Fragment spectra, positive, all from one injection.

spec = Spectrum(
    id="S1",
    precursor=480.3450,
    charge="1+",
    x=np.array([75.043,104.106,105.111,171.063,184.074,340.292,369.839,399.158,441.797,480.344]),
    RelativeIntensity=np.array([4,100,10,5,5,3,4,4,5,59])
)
Ion C24H51NO6P+, likely [M+H]+ of C24H50NO6P; structure open. It comes off at 3.3 min.
Annotated peaks: m/z 480.344 C24H51NO6P+ (precursor); m/z 104.106 C5H14NO+

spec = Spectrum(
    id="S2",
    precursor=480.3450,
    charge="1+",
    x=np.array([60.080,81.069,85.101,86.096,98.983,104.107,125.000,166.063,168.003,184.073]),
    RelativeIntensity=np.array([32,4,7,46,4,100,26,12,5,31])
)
Ion C24H51NO6P+, likely [M+H]+ of C24H50NO6P; structure open. Likely class: Glycerophospholipids. It comes off at 3.3 min.
Annotated peaks: m/z 166.063 C5H13NO3P+; m/z 125.000 C2H6O4P+; m/z 104.107 C5H14NO+; m/z 98.983 H4O4P+; m/z 86.096 C5H12N+; m/z 85.101 C6H13+; m/z 60.080 C3H10N+

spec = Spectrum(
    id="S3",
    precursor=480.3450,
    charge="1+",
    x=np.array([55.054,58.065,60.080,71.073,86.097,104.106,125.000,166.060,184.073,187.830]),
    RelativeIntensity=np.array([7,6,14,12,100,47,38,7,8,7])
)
The ion is C24H51NO6P+. It comes off at 3.3 min.
Annotated peaks: m/z 125.000 C2H6O4P+; m/z 104.106 C5H14NO+; m/z 86.097 C5H12N+; m/z 60.080 C3H10N+; m/z 58.065 C3H8N+; m/z 55.054 C4H7+

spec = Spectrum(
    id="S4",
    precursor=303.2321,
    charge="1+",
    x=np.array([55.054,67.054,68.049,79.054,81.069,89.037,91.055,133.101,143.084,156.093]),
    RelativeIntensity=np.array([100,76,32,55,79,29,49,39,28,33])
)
The ion is C20H31O2+. It comes off at 3.3 min.
Annotated peaks: m/z 156.093 C12H12+•; m/z 133.101 C10H13+; m/z 91.055 C7H7+; m/z 81.069 C6H9+; m/z 79.054 C6H7+; m/z 67.054 C5H7+; m/z 55.054 C4H7+

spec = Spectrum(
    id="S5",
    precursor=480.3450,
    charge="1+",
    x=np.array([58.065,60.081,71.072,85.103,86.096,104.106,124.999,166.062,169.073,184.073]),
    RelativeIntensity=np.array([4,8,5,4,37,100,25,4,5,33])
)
The ion is C24H51NO6P+. Likely class: Glycerophospholipids. It comes off at 3.3 min.
Annotated peaks: m/z 166.062 C5H13NO3P+; m/z 124.999 C2H6O4P+; m/z 104.106 C5H14NO+; m/z 86.096 C5H12N+; m/z 60.081 C3H10N+

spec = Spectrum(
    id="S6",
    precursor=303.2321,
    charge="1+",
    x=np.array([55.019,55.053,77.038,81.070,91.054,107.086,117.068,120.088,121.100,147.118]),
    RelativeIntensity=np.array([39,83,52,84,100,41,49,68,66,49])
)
The ion is C20H31O2+. It comes off at 3.3 min.
Annotated peaks: m/z 121.100 C9H13+; m/z 107.086 C8H11+; m/z 91.054 C7H7+; m/z 81.070 C6H9+; m/z 77.038 C6H5+; m/z 55.053 C4H7+; m/z 55.019 C3H3O+

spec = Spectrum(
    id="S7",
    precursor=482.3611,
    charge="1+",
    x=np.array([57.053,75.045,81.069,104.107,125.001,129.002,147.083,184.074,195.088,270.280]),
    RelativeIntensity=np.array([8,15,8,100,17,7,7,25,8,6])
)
Tentative: LPC O-16:0 (C24H52NO6P, [M+H]+). The spectrum gives chain length, not branching or attachment site. Compound class: ether lysophosphatidylcholine. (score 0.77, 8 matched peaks). It comes off at 3.3 min.
Annotated peaks: m/z 125.001 C2H6O4P+; m/z 104.107 C5H14NO+

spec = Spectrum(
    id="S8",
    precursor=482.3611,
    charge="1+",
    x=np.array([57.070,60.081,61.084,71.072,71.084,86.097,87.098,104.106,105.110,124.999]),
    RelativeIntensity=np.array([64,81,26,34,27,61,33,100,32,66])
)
The ion is C24H53NO6P+. Likely class: Glycerophospholipids. It comes off at 3.3 min.
Annotated peaks: m/z 124.999 C2H6O4P+; m/z 104.106 C5H14NO+; m/z 86.097 C5H12N+; m/z 60.081 C3H10N+; m/z 57.070 C4H9+

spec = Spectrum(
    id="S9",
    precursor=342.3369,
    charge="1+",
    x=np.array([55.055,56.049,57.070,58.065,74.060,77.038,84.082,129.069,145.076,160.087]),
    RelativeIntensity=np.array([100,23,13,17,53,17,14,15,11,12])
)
The ion is C21H44NO2+. It comes off at 3.4 min.
Annotated peaks: m/z 84.082 C5H10N+; m/z 77.038 C6H5+; m/z 74.060 C3H8NO+; m/z 58.065 C3H8N+; m/z 57.070 C4H9+; m/z 56.049 C3H6N+; m/z 55.055 C4H7+

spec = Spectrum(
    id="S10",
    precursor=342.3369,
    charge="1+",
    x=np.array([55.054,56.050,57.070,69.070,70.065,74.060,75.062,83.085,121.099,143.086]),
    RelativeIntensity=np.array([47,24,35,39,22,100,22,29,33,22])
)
The ion is C21H44NO2+. It comes off at 3.5 min.
Annotated peaks: m/z 83.085 C6H11+; m/z 69.070 C5H9+; m/z 57.070 C4H9+; m/z 55.054 C4H7+

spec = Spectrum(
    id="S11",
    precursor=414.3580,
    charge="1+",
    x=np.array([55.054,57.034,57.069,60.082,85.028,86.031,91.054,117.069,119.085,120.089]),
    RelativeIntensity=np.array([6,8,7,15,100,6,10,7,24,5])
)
The ion is C24H48NO4+. Likely class: Fatty Acyls. It comes off at 3.6 min.
Annotated peaks: m/z 119.085 C9H11+; m/z 117.069 C9H9+; m/z 91.054 C7H7+; m/z 85.028 C4H5O2+; m/z 60.082 C3H10N+; m/z 57.069 C4H9+; m/z 57.034 C3H5O+; m/z 55.054 C4H7+

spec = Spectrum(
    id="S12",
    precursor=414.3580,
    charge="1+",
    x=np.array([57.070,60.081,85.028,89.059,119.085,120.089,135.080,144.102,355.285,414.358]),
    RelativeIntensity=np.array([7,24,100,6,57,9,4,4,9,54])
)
Lipid: CAR 17:0 (C24H47NO4, [M+H]+). Branching and the place of the chain on the backbone are not determined. It comes off at 3.6 min.
Annotated peaks: m/z 414.358 C24H48NO4+ (precursor); m/z 355.285 C21H39O4+ (C3H9N lost); m/z 119.085 C9H11+; m/z 85.028 C4H5O2+; m/z 60.081 C3H10N+; m/z 57.070 C4H9+

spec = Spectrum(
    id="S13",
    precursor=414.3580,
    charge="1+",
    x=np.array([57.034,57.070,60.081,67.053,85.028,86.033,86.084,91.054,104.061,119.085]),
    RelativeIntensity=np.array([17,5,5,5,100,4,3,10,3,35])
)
The ion is C24H48NO4+. Likely class: Fatty Acyls. It comes off at 3.6 min.
Annotated peaks: m/z 119.085 C9H11+; m/z 91.054 C7H7+; m/z 85.028 C4H5O2+; m/z 67.053 C5H7+; m/z 60.081 C3H10N+; m/z 57.070 C4H9+; m/z 57.034 C3H5O+

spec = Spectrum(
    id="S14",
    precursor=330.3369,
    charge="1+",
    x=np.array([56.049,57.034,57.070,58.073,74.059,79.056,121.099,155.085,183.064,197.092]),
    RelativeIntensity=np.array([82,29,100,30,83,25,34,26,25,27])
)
The ion is C20H44NO2+. It comes off at 3.9 min.
Annotated peaks: m/z 74.059 C3H8NO+; m/z 57.070 C4H9+; m/z 57.034 C3H5O+; m/z 56.049 C3H6N+
Possible structures for C20H40O2 [M+NH4]+ (probability): phytanate, CC(C)CCCC(C)CCCC(C)CCCC(C)CC(=O)O (0.15); other (0.85)

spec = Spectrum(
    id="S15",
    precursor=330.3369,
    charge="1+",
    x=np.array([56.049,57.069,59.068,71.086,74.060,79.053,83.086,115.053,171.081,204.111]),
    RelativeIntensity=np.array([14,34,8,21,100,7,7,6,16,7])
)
The ion is C20H44NO2+. It comes off at 3.9 min.
Annotated peaks: m/z 83.086 C6H11+; m/z 79.053 C6H7+; m/z 74.060 C3H8NO+; m/z 71.086 C5H11+; m/z 57.069 C4H9+; m/z 56.049 C3H6N+
Possible structures for C20H40O2 [M+NH4]+ (probability): eicosanoate, CCCCCCCCCCCCCCCCCCCC(=O)O (0.20); phytanate, CC(C)CCCC(C)CCCC(C)CCCC(C)CC(=O)O (0.03); other (0.77)

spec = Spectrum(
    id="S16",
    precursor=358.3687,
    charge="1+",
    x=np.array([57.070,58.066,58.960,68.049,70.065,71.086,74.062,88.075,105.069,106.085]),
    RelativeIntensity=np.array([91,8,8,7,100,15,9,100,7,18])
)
The ion is C22H48NO2+. It comes off at 3.9 min.
Annotated peaks: m/z 71.086 C5H11+; m/z 57.070 C4H9+

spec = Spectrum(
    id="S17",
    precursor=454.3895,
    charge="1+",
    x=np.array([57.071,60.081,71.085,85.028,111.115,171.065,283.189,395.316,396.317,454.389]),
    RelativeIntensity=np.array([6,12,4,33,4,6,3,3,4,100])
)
Lipid: CAR 20:1 (C27H51NO4, [M+H]+). The chain is known only by its carbons and double bonds. It comes off at 4.1 min.
Annotated peaks: m/z 454.389 C27H52NO4+ (precursor); m/z 395.316 C24H43O4+ (C3H9N lost); m/z 283.189 C16H27O4+; m/z 171.065 C8H11O4+; m/z 85.028 C4H5O2+; m/z 71.085 C5H11+; m/z 60.081 C3H10N+; m/z 57.071 C4H9+

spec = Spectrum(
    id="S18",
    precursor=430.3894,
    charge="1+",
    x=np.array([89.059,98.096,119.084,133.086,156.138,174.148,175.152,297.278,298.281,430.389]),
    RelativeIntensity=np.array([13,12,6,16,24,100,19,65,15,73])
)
Ion C25H52NO4+, likely [M+H]+ of C25H51NO4; structure open. Likely class: Fatty Acyls. It comes off at 4.1 min.
Annotated peaks: m/z 430.389 C25H52NO4+ (precursor); m/z 297.278 C19H37O2+; m/z 174.148 C9H20NO2+; m/z 156.138 C9H18NO+; m/z 98.096 C6H12N+
Possible structures for C25H51NO4 [M+H]+ (probability): CCCCCCCCCCCCCCCC(=O)OC(C)CN(CC(C)O)CC(C)O (in silico) (0.17); other (0.83)

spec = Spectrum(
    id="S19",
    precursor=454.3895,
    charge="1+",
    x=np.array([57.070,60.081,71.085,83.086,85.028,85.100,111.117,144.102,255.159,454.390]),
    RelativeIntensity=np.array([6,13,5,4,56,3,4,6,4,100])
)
The ion is C27H52NO4+. Likely class: Fatty Acyls. It comes off at 4.2 min.
Annotated peaks: m/z 454.390 C27H52NO4+ (precursor); m/z 255.159 C14H23O4+; m/z 144.102 C7H14NO2+; m/z 111.117 C8H15+; m/z 85.100 C6H13+; m/z 85.028 C4H5O2+; m/z 83.086 C6H11+; m/z 71.085 C5H11+; m/z 60.081 C3H10N+; m/z 57.070 C4H9+

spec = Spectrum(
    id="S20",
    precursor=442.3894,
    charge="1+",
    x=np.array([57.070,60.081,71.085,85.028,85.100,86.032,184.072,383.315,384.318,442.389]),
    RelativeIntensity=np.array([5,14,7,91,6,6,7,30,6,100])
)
Level 3: CAR 19:0 | C26H51NO4 | [M+H]+. Branching and the place of the chain on the backbone are not determined. It comes off at 4.2 min.
Annotated peaks: m/z 442.389 C26H52NO4+ (precursor); m/z 383.315 C23H43O4+ (C3H9N lost); m/z 85.100 C6H13+; m/z 85.028 C4H5O2+; m/z 71.085 C5H11+; m/z 60.081 C3H10N+; m/z 57.070 C4H9+

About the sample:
Organism or sample type: Tunicata
MS platform: 6545 Q-TOF LC/MS
Preparation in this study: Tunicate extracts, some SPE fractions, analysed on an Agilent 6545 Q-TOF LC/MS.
Material: tunicate
Method: Agilent 6545 Q-TOF LC/MS
Dataset: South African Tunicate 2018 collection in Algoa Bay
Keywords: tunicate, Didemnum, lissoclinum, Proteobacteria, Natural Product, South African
